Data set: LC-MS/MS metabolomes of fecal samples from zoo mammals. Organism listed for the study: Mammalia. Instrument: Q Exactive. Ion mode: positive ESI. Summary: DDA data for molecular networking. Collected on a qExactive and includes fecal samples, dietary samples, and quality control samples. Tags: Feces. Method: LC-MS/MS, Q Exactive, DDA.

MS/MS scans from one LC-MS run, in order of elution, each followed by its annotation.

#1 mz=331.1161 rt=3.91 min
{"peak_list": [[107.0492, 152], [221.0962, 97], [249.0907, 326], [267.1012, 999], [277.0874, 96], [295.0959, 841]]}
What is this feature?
Ion C18H19O6+, likely [M+H]+ of C18H18O6; structure open.
Annotated peaks: 107.0492 C7H7O+; 221.0962 C16H13O+; 249.0907 C17H13O2+; 267.1012 C17H15O3+; 295.0959 C18H15O4+
Possible structures for C18H18O6 [M+H]+ (probability): O=C(O)CCc1ccc(O)c(-c2cc(CCC(=O)O)ccc2O)c1: 26%; O=C(O)CCc1ccc(Oc2cc(CCC(=O)O)ccc2O)cc1: 8%; not listed: 66%

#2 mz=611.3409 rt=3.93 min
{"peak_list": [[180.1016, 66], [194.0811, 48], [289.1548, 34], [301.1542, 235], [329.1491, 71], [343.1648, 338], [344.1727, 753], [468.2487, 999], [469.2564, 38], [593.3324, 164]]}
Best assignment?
Ion C33H47N4O7+, likely [M+H]+ of C33H46N4O7; structure open.
Annotated peaks: 180.1016 C10H14NO2+; 194.0811 C10H12NO3+; 301.1542 C17H21N2O3+; 329.1491 C18H21N2O4+; 343.1648 C19H23N2O4+; 344.1727 C19H24N2O4+•; 468.2487 C26H34N3O5+; 593.3324 C33H45N4O6+

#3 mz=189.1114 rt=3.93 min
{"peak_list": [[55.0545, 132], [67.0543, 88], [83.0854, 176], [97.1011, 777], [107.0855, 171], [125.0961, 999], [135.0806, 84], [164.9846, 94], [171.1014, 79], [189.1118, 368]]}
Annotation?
Ion C9H17O4+, likely [M+H]+ of C9H16O4; structure open. Class: Fatty Acyls.
Annotated peaks: 55.0545 C4H7+; 67.0543 C5H7+; 83.0854 C6H11+; 97.1011 C7H13+; 107.0855 C8H11+; 125.0961 C8H13O+; 135.0806 C9H11O+; 171.1014 C9H15O3+; 189.1118 C9H17O4+ (precursor)
Possible structures for C9H16O4 [M+H]+ (probability): Azelaic acid, O=C(O)CCCCCCCC(=O)O: 50%; 3-ethylheptanedioic acid, CCC(CCCC(=O)O)CC(=O)O: 3%; 3,4-dimethylheptanedioic acid, CC(CCC(=O)O)C(C)CC(=O)O: 3%; not listed: 44%

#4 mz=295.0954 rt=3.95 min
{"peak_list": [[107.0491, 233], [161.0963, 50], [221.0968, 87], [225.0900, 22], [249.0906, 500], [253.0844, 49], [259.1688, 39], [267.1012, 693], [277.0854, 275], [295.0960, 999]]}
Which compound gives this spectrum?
Composition C18H15O4+; not identified further.
Annotated peaks: 107.0491 C7H7O+; 221.0968 C16H13O+; 249.0906 C17H13O2+; 267.1012 C17H15O3+; 277.0854 C18H13O3+; 295.0960 C18H15O4+ (precursor)

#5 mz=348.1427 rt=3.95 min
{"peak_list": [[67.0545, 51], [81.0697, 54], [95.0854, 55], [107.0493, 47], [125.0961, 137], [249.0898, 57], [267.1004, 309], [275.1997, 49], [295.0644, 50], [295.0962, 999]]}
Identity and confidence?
Ion C18H22NO6+, likely [M+NH4]+ of C18H18O6; structure open.
Annotated peaks: 67.0545 C5H7+; 81.0697 C6H9+; 95.0854 C7H11+; 107.0493 C7H7O+; 125.0961 C8H13O+; 267.1004 C17H15O3+; 295.0962 C18H15O4+
Possible structures for C18H18O6 [M+NH4]+ (probability): 2,2-bis[(2-hydroxyphenyl)methyl]butanedioic acid, O=C(O)CC(Cc1ccccc1O)(Cc1ccccc1O)C(=O)O: 7%; O=C(O)CCc1ccc(O)c(-c2cc(CCC(=O)O)ccc2O)c1: 4%; not listed: 89%

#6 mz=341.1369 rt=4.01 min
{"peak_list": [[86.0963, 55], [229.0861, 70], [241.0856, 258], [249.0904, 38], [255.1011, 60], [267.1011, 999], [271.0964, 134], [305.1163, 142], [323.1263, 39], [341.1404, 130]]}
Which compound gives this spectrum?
Composition C20H21O5+; not identified further.
Annotated peaks: 229.0861 C14H13O3+; 241.0856 C15H13O3+; 255.1011 C16H15O3+; 267.1011 C17H15O3+; 271.0964 C16H15O4+; 305.1163 C20H17O3+; 341.1404 C20H21O5+ (precursor)

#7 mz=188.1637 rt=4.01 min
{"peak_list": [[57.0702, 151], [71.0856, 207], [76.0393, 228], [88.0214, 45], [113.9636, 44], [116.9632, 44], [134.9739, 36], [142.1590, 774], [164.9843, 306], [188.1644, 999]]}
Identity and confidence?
Ion C10H22NO2+, likely [M+H]+ of C10H21NO2; structure open.
Annotated peaks: 57.0702 C4H9+; 71.0856 C5H11+; 76.0393 C2H6NO2+; 142.1590 C9H20N+; 188.1644 C10H22NO2+ (precursor)
Possible structures for C10H21NO2 [M+H]+ (probability): 2-(octylamino)acetic acid, CCCCCCCCNCC(=O)O: 24%; not listed: 76%

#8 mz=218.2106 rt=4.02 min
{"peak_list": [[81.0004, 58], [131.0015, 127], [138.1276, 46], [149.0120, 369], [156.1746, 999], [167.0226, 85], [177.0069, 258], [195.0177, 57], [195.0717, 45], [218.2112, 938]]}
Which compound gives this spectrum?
Ion C12H28NO2+, likely [M+H]+ of C12H27NO2; structure open.
Annotated peaks: 138.1276 C9H16N+; 156.1746 C10H22N+; 218.2112 C12H28NO2+ (precursor)
Possible structures for C12H27NO2 [M+H]+ (probability): 2-[2-(octylamino)ethoxy]ethanol, CCCCCCCCNCCOCCO: 29%; not listed: 71%

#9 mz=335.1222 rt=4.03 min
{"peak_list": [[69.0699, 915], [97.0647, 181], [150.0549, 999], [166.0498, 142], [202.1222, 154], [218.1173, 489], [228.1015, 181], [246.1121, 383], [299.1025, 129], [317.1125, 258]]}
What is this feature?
Composition C16H19N2O6+; not identified further.
Annotated peaks: 69.0699 C5H9+; 97.0647 C6H9O+; 150.0549 C8H8NO2+; 166.0498 C8H8NO3+; 202.1222 C13H16NO+; 218.1173 C13H16NO2+; 228.1015 C14H14NO2+; 246.1121 C14H16NO3+; 299.1025 C16H15N2O4+; 317.1125 C16H17N2O5+

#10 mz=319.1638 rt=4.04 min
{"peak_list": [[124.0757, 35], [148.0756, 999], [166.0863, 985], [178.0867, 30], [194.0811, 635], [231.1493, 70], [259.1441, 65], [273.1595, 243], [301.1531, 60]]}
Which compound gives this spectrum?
Ion C17H23N2O4+, likely [M+H]+ of C17H22N2O4; structure open.
Annotated peaks: 148.0756 C9H10NO+; 166.0863 C9H12NO2+; 194.0811 C10H12NO3+; 231.1493 C14H19N2O+; 259.1441 C15H19N2O2+; 273.1595 C16H21N2O2+

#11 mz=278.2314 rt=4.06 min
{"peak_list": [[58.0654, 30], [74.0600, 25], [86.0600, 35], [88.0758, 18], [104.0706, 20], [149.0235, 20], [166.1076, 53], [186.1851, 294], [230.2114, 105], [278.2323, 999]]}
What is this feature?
Composition C14H32NO4+; not identified further.
Annotated peaks: 58.0654 C3H8N+; 74.0600 C3H8NO+; 86.0600 C4H8NO+; 88.0758 C4H10NO+; 104.0706 C4H10NO2+; 166.1076 C6H16NO4+; 186.1851 C11H24NO+; 230.2114 C13H28NO2+; 278.2323 C14H32NO4+ (precursor)

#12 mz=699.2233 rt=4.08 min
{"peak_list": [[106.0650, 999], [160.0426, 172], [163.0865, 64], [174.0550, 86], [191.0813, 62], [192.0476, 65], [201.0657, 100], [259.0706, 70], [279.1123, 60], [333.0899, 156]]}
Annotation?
Composition C32H39N6O8S2+; not identified further.
Annotated peaks: 106.0650 C7H8N+; 160.0426 C6H10NO2S+; 163.0865 C9H11N2O+; 174.0550 C10H8NO2+; 191.0813 C10H11N2O2+; 192.0476 C10H10NOS+

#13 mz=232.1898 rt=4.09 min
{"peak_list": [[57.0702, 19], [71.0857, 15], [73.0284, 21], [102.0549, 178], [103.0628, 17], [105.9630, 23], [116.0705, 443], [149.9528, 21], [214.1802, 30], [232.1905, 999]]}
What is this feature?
Ion C12H26NO3+, likely [M+H]+ of C12H25NO3; structure open.
Annotated peaks: 57.0702 C4H9+; 73.0284 C3H5O2+; 102.0549 C4H8NO2+; 116.0705 C5H10NO2+; 214.1802 C12H24NO2+; 232.1905 C12H26NO3+ (precursor)

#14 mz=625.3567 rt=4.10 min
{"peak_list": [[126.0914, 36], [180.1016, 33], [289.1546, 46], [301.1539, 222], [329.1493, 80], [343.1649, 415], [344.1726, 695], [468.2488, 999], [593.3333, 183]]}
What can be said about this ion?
Ion C34H49N4O7+, likely [M+H]+ of C34H48N4O7; structure open. Class: Tetrapyrroles and derivatives.
Annotated peaks: 289.1546 C16H21N2O3+; 301.1539 C17H21N2O3+; 329.1493 C18H21N2O4+; 343.1649 C19H23N2O4+; 344.1726 C19H24N2O4+•; 468.2488 C26H34N3O5+; 593.3333 C33H45N4O6+

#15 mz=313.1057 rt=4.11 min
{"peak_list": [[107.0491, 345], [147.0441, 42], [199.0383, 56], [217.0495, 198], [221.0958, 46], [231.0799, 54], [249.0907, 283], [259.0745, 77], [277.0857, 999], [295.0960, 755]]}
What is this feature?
Composition C18H17O5+; not identified further.
Annotated peaks: 107.0491 C7H7O+; 147.0441 C9H7O2+; 199.0383 C12H7O3+; 217.0495 C12H9O4+; 221.0958 C16H13O+; 231.0799 C17H11O+; 249.0907 C17H13O2+; 259.0745 C18H11O2+; 277.0857 C18H13O3+; 295.0960 C18H15O4+

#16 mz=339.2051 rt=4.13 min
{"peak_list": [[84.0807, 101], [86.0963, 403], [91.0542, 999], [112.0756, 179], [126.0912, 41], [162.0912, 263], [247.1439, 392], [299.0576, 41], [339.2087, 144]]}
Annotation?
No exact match. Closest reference: Denatonium, CC[N+](CC)(CC(=O)Nc1c(C)cccc1C)Cc1ccccc1 ([M]+ 325.2274), shifted by +13.9793 (+O -H2). Ion formula C21H27N2O2+. Likely change: CH2 oxidized to a carbonyl. The link is tentative.
Annotated peaks: 84.0807 C5H10N+; 86.0963 C5H12N+; 91.0542 C7H7+; 112.0756 C6H10NO+; 162.0912 C10H12NO+; 247.1439 C14H19N2O2+; 339.2087 C21H27N2O2+ (precursor)

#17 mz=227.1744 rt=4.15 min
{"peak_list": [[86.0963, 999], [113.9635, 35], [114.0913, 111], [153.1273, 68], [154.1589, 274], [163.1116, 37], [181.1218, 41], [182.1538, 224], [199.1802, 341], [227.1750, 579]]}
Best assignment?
Ion C12H23N2O2+, likely [M+H]+ of C12H22N2O2; structure open.
Annotated peaks: 86.0963 C5H12N+; 114.0913 C6H12NO+; 153.1273 C10H17O+; 154.1589 C10H20N+; 181.1218 C11H17O2+; 182.1538 C11H20NO+; 199.1802 C11H23N2O+; 227.1750 C12H23N2O2+ (precursor)
Possible structures for C12H22N2O2 [M+H]+ (probability): Cyclo(L-leucyl-leucyl), CC(C)CC1NC(=O)C(CC(C)C)NC1=O: 51%; Cyclo-(Leu-Ile), CCC(C)C1N=C(O)C(CC(C)C)N=C1O: 4%; not listed: 45%

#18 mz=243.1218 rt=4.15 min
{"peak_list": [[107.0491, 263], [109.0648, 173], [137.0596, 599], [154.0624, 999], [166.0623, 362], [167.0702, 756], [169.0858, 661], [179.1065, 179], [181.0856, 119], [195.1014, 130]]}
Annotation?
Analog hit: Guaifenesin | COc1ccccc1OCC(O)CO | [M+H]+ | delta +44.0262 | +C2H4O. Likely C12H18O5, observed as [M+H]+. The link is tentative.
Annotated peaks: 107.0491 C7H7O+; 109.0648 C7H9O+; 137.0596 C8H9O2+; 154.0624 C8H10O3+•; 166.0623 C9H10O3+•; 167.0702 C9H11O3+; 169.0858 C9H13O3+; 179.1065 C11H15O2+; 181.0856 C10H13O3+; 195.1014 C11H15O3+

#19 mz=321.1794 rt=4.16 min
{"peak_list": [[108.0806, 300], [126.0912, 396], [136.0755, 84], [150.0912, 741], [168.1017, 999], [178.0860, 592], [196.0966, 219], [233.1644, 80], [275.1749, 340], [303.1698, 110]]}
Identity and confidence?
Ion C17H25N2O4+, likely [M+H]+ of C17H24N2O4; structure open.
Annotated peaks: 108.0806 C7H10N+; 126.0912 C7H12NO+; 136.0755 C8H10NO+; 150.0912 C9H12NO+; 168.1017 C9H14NO2+; 178.0860 C10H12NO2+; 196.0966 C10H14NO3+; 233.1644 C14H21N2O+; 275.1749 C16H23N2O2+; 303.1698 C17H23N2O3+

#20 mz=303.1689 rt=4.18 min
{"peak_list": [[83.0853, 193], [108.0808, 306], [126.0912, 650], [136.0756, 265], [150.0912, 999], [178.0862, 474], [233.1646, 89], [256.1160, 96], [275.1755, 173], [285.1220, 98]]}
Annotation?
Composition C17H23N2O3+; not identified further.
Annotated peaks: 83.0853 C6H11+; 108.0808 C7H10N+; 126.0912 C7H12NO+; 136.0756 C8H10NO+; 150.0912 C9H12NO+; 178.0862 C10H12NO2+; 233.1646 C14H21N2O+; 275.1755 C16H23N2O2+

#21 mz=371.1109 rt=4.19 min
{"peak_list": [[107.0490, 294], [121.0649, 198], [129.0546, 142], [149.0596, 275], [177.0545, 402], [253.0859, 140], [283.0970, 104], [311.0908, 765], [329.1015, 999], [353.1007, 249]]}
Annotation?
Composition C20H19O7+; not identified further.
Annotated peaks: 107.0490 C7H7O+; 121.0649 C8H9O+; 129.0546 C6H9O3+; 149.0596 C9H9O2+; 177.0545 C10H9O3+; 253.0859 C16H13O3+; 283.0970 C17H15O4+; 311.0908 C18H15O5+; 329.1015 C18H17O6+; 353.1007 C20H17O6+

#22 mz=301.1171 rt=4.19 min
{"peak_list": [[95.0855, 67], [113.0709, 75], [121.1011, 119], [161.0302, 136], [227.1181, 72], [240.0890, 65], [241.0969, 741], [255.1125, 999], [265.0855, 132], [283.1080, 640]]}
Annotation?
Ion C16H17N2O4+, likely [M+H]+ of C16H16N2O4; structure open.
Annotated peaks: 95.0855 C7H11+; 113.0709 C5H9N2O+; 121.1011 C9H13+; 227.1181 C14H15N2O+; 241.0969 C14H13N2O2+; 255.1125 C15H15N2O2+; 283.1080 C16H15N2O3+
Possible structures for C16H16N2O4 [M+H]+ (probability): C=CC1=C(C)C(=CC2=C(C)C(=CCC(=O)O)C(=O)N2)NC1=O (in silico): 5%; C=CC1=C(C)C(=O)NC1=CC1=C(C)C(=CCC(=O)O)C(=O)N1 (in silico): 5%; not listed: 90%

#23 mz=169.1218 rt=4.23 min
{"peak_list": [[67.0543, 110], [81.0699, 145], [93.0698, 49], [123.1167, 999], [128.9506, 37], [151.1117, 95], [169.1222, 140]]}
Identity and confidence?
Composition C10H17O2+; not identified further.
Annotated peaks: 67.0543 C5H7+; 81.0699 C6H9+; 93.0698 C7H9+; 123.1167 C9H15+; 151.1117 C10H15O+; 169.1222 C10H17O2+ (precursor)

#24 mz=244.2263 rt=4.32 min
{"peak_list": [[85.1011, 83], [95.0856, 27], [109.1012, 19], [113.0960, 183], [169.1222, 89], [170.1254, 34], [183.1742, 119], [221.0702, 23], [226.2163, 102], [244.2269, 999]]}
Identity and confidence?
Ion C14H30NO2+, likely [M+H]+ of C14H29NO2; structure open.
Annotated peaks: 85.1011 C6H13+; 95.0856 C7H11+; 109.1012 C8H13+; 113.0960 C7H13O+; 183.1742 C12H23O+; 226.2163 C14H28NO+; 244.2269 C14H30NO2+ (precursor)
Possible structures for C14H29NO2 [M+H]+ (probability): CCCCCCC(=O)CCCCCNCCO (in silico): 12%; not listed: 88%

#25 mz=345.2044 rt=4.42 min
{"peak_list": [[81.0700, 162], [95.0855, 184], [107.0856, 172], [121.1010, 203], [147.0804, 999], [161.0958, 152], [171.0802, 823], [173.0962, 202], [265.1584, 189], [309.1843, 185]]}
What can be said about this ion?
Composition C21H29O4+; not identified further.
Annotated peaks: 81.0700 C6H9+; 95.0855 C7H11+; 107.0856 C8H11+; 121.1010 C9H13+; 147.0804 C10H11O+; 161.0958 C11H13O+; 171.0802 C12H11O+; 173.0962 C12H13O+; 265.1584 C19H21O+; 309.1843 C21H25O2+

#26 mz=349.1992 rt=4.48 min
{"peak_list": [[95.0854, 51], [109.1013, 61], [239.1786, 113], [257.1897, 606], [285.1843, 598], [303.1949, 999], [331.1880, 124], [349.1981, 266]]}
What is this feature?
Ion C20H29O5+, likely [M+H]+ of C20H28O5; structure open.
Annotated peaks: 95.0854 C7H11+; 109.1013 C8H13+; 239.1786 C18H23+; 257.1897 C18H25O+; 285.1843 C19H25O2+; 303.1949 C19H27O3+; 349.1981 C20H29O5+ (precursor)
Possible structures for C20H28O5 [M+H]+ (probability): Gibberellin A53, C=C1CC23CC1(O)CCC2C1(C)CCCC(C)(C(=O)O)C1C3C(=O)O: 14%; C=C1C(=O)OC23CCC4C(C)(C(=O)O)CCCC4(C)C2CCC1(O)C3: 9%; not listed: 77%

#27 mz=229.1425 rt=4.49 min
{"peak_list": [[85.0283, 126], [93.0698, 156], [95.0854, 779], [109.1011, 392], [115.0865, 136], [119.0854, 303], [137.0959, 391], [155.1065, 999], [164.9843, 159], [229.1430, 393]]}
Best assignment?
Ion C12H21O4+, likely [M+H]+ of C12H20O4; structure open.
Annotated peaks: 85.0283 C4H5O2+; 93.0698 C7H9+; 95.0854 C7H11+; 109.1011 C8H13+; 119.0854 C9H11+; 137.0959 C9H13O+; 155.1065 C9H15O2+; 229.1430 C12H21O4+ (precursor)

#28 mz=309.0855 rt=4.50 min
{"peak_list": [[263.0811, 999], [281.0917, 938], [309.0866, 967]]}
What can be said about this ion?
Ion C17H13N2O4+, likely [M+H]+ of C17H12N2O4; structure open.
Annotated peaks: 263.0811 C16H11N2O2+; 281.0917 C16H13N2O3+; 309.0866 C17H13N2O4+ (precursor)
Possible structures for C17H12N2O4 [M+H]+ (probability): Flazin, O=C(O)c1cc2c([nH]c3ccccc32)c(-c2ccc(CO)o2)n1: 41%; not listed: 59%

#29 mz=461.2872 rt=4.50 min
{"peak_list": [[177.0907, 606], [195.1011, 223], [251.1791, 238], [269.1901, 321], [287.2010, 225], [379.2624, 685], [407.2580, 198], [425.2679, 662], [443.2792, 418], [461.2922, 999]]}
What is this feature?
No annotation.

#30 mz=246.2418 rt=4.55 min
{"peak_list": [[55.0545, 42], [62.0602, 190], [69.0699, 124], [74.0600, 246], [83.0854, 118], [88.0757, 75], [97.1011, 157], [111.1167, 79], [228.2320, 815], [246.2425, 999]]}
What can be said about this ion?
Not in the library, but it fragments like N-(10-hydroxy-10-methylundecyl)acetamide (CC(=O)NCCCCCCCCCC(C)(C)O) offset by +2.0157 = +H2. That gives C14H31NO2 ([M+H]+). Treat the relationship as a lead only.
Annotated peaks: 55.0545 C4H7+; 62.0602 C2H8NO+; 69.0699 C5H9+; 74.0600 C3H8NO+; 83.0854 C6H11+; 97.1011 C7H13+; 111.1167 C8H15+; 228.2320 C14H30NO+; 246.2425 C14H32NO2+ (precursor)
